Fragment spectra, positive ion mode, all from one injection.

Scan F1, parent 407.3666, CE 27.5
81.070 = 51 (C6H9+)
93.070 = 30 (C7H9+)
95.086 = 86 (C7H11+)
105.070 = 39 (C8H9+)
107.086 = 51 (C8H11+)
109.101 = 65 (C8H13+)
119.086 = 50 (C9H11+)
121.101 = 45 (C9H13+)
123.117 = 34 (C9H15+)
133.101 = 45 (C10H13+)
135.117 = 31 (C10H15+)
147.117 = 32 (C11H15+)
217.195 = 38 (C16H25+ (C14H22 lost))
407.366 = 100 (C30H47+ (precursor))
What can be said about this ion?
Composition C30H47+; not identified further. (p = 0.97).

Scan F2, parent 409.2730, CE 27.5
81.070 = 30 (C6H9+)
91.055 = 38 (C7H7+)
93.070 = 48 (C7H9+)
95.050 = 49 (C6H7O+)
95.086 = 31 (C7H11+)
105.070 = 100 (C8H9+)
107.086 = 28 (C8H11+)
109.101 = 28 (C8H13+)
119.086 = 65 (C9H11+)
145.101 = 45 (C11H13+)
147.117 = 31 (C11H15+)
165.091 = 33 (C10H13O2+)
221.153 = 61 (C14H21O2+ (C13H16O lost))
409.273 = 51 (C27H37O3+ (precursor))
Best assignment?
Composition C27H37O3+; not identified further. Class: Prenol lipids. (p = 0.99).

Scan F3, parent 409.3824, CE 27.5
67.055 = 24 (C5H7+)
69.071 = 28 (C5H9+)
81.070 = 61 (C6H9+)
93.070 = 19 (C7H9+)
95.086 = 100 (C7H11+)
107.086 = 28 (C8H11+)
109.101 = 54 (C8H13+)
121.101 = 29 (C9H13+)
123.117 = 23 (C9H15+)
135.117 = 18 (C10H15+)
137.132 = 32 (C10H17+)
147.117 = 18 (C11H15+)
149.132 = 18 (C11H17+)
409.383 = 41 (C30H49+ (precursor))
Best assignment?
Composition C30H49+; not identified further. (p = 1.00).

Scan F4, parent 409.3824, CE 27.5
67.055 = 30 (C5H7+)
69.071 = 32 (C5H9+)
81.070 = 50 (C6H9+)
95.086 = 100 (C7H11+)
107.086 = 31 (C8H11+)
109.102 = 77 (C8H13+)
121.101 = 27 (C9H13+)
123.117 = 28 (C9H15+)
135.117 = 19 (C10H15+)
137.132 = 24 (C10H17+)
149.132 = 30 (C11H17+)
163.148 = 31 (C12H19+)
205.195 = 23 (C15H25+)
409.383 = 51 (C30H49+ (precursor))
Identity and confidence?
Composition C30H49+; not identified further. (p = 1.00).

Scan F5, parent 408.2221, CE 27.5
86.097 = 12
91.054 = 8 (C7H7+)
93.070 = 9 (C7H9+)
105.070 = 11 (C8H9+)
120.081 = 11
133.101 = 53 (C10H13+)
136.076 = 9
137.059 = 8 (C8H9O2+)
147.117 = 13 (C11H15+)
151.112 = 39 (C10H15O+)
155.070 = 13 (C8H11O3+)
193.122 = 27 (C12H17O2+)
211.133 = 100 (C12H19O3+ (C6H15NO6 lost))
229.143 = 19 (C12H21O4+ (C6H13NO5 lost))
Which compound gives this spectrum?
C18H34NO9+; most likely C18H30O9 as [M+NH4]+. No structure assigned. (p = 0.96).
Possible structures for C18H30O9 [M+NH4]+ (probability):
  11-hydroxy-9,10-dihydrojasmonic acid 11-glucoside, CC(CCCC1C(=O)CCC1CC(=O)O)OC1OC(CO)C(O)C(O)C1O (0.15)
  other (0.85)

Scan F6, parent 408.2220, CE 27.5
85.029 = 7 (C4H5O2+)
86.097 = 12
91.055 = 8 (C7H7+)
93.070 = 10 (C7H9+)
105.070 = 10 (C8H9+)
120.081 = 9
133.101 = 44 (C10H13+)
136.076 = 8
147.117 = 9 (C11H15+)
151.112 = 28 (C10H15O+)
155.070 = 9 (C8H11O3+)
193.122 = 23 (C12H17O2+)
211.133 = 100 (C12H19O3+ (C6H15NO6 lost))
229.143 = 19 (C12H21O4+ (C6H13NO5 lost))
Identity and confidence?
C18H34NO9+; most likely C18H30O9 as [M+NH4]+. No structure assigned. (p = 0.96).
Possible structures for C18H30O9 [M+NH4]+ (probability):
  11-hydroxy-9,10-dihydrojasmonic acid 11-glucoside, CC(CCCC1C(=O)CCC1CC(=O)O)OC1OC(CO)C(O)C(O)C1O (0.15)
  other (0.85)

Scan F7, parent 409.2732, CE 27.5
79.055 = 27 (C6H7+)
81.070 = 38 (C6H9+)
91.055 = 42 (C7H7+)
93.070 = 60 (C7H9+)
95.050 = 49 (C6H7O+)
95.086 = 34 (C7H11+)
105.070 = 100 (C8H9+)
107.086 = 28 (C8H11+)
119.086 = 74 (C9H11+)
145.101 = 44 (C11H13+)
147.117 = 42 (C11H15+)
165.091 = 33 (C10H13O2+)
221.153 = 70 (C14H21O2+ (C13H16O lost))
409.272 = 47 (C27H37O3+ (precursor))
Best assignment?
Composition C27H37O3+; not identified further. (p = 0.99).

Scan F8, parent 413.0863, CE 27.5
177.055 = 35 (C10H9O3+)
235.075 = 31 (C16H11O2+ (C5H6O7 lost))
263.070 = 70 (C17H11O3+ (C4H6O6 lost))
277.086 = 25 (C18H13O3+ (C3H4O6 lost))
278.057 = 40 (C17H10O4+•)
279.065 = 41 (C17H11O4+ (C4H6O5 lost))
297.076 = 41 (C17H13O5+ (C4H4O4 lost))
306.052 = 28 (C18H10O5+•)
321.075 = 56 (C19H13O5+ (C2H4O4 lost))
323.091 = 48 (C19H15O5+ (C2H2O4 lost))
325.071 = 25 (C18H13O6+ (C3H4O3 lost))
349.070 = 90 (C20H13O6+ (CH2O2 + H2O lost))
367.081 = 100 (C20H15O7+ (CH2O2 lost))
395.076 = 32 (C21H15O8+ (H2O lost))
What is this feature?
Level 4: C21H17O9+.

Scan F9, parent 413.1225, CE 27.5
79.055 = 16 (C6H7+)
97.065 = 43 (C6H9O+)
153.018 = 11 (C7H5O4+)
199.075 = 10 (C13H11O2+)
216.041 = 16 (C12H8O4+•)
244.037 = 11 (C13H8O5+•)
255.029 = 22
259.060 = 8 (C14H11O5+ (C8H10O3 lost))
284.139 = 7
287.055 = 17 (C15H11O6+ (C7H10O2 lost))
315.049 = 100 (C16H11O7+ (C6H10O lost))
316.055 = 13
369.097 = 8 (C20H17O7+ (C2H4O lost))
413.118 = 45
What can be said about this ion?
Ion formula probably C22H21O8+. (p = 0.59).

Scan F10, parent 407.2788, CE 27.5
67.055 = 69 (C5H7+)
79.055 = 54 (C6H7+)
81.071 = 65 (C6H9+)
91.055 = 84 (C7H7+)
93.070 = 50 (C7H9+)
95.086 = 78 (C7H11+)
105.070 = 100 (C8H9+)
107.086 = 58 (C8H11+)
119.086 = 73 (C9H11+)
131.086 = 63 (C10H11+)
133.101 = 47 (C10H13+)
145.101 = 54 (C11H13+)
371.257 = 53 (C24H35O3+ (2 H2O lost))
389.269 = 97 (C24H37O4+ (H2O lost))
Annotation?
Composition C24H39O5+; not identified further. (p = 1.00).

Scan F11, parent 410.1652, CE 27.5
69.034 = 33 (C4H5O+)
73.029 = 11 (C3H5O2+)
81.034 = 22 (C5H5O+)
85.029 = 100 (C4H5O2+)
87.008 = 45 (C3H3O3+)
97.029 = 39 (C5H5O2+)
99.044 = 17 (C5H7O2+)
105.019 = 68 (C3H5O4+)
109.029 = 36 (C6H5O2+)
127.039 = 88 (C6H7O3+)
145.049 = 42 (C6H9O4+)
147.043 = 9 (C9H7O2+)
159.029 = 21 (C6H7O5+)
231.050 = 26 (C9H11O7+ (C7H17NO4 lost))
Which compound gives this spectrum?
C16H28NO11+; most likely C16H24O11 as [M+NH4]+. No structure assigned. (p = 0.97).

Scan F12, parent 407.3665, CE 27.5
67.055 = 24 (C5H7+)
81.070 = 53 (C6H9+)
93.070 = 26 (C7H9+)
95.086 = 92 (C7H11+)
105.070 = 33 (C8H9+)
107.086 = 44 (C8H11+)
109.101 = 56 (C8H13+)
119.086 = 37 (C9H11+)
121.101 = 39 (C9H13+)
123.117 = 26 (C9H15+)
133.101 = 35 (C10H13+)
135.117 = 25 (C10H15+)
203.179 = 36 (C15H23+)
407.367 = 100 (C30H47+ (precursor))
Identity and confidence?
Composition C30H47+; not identified further. (p = 0.97).
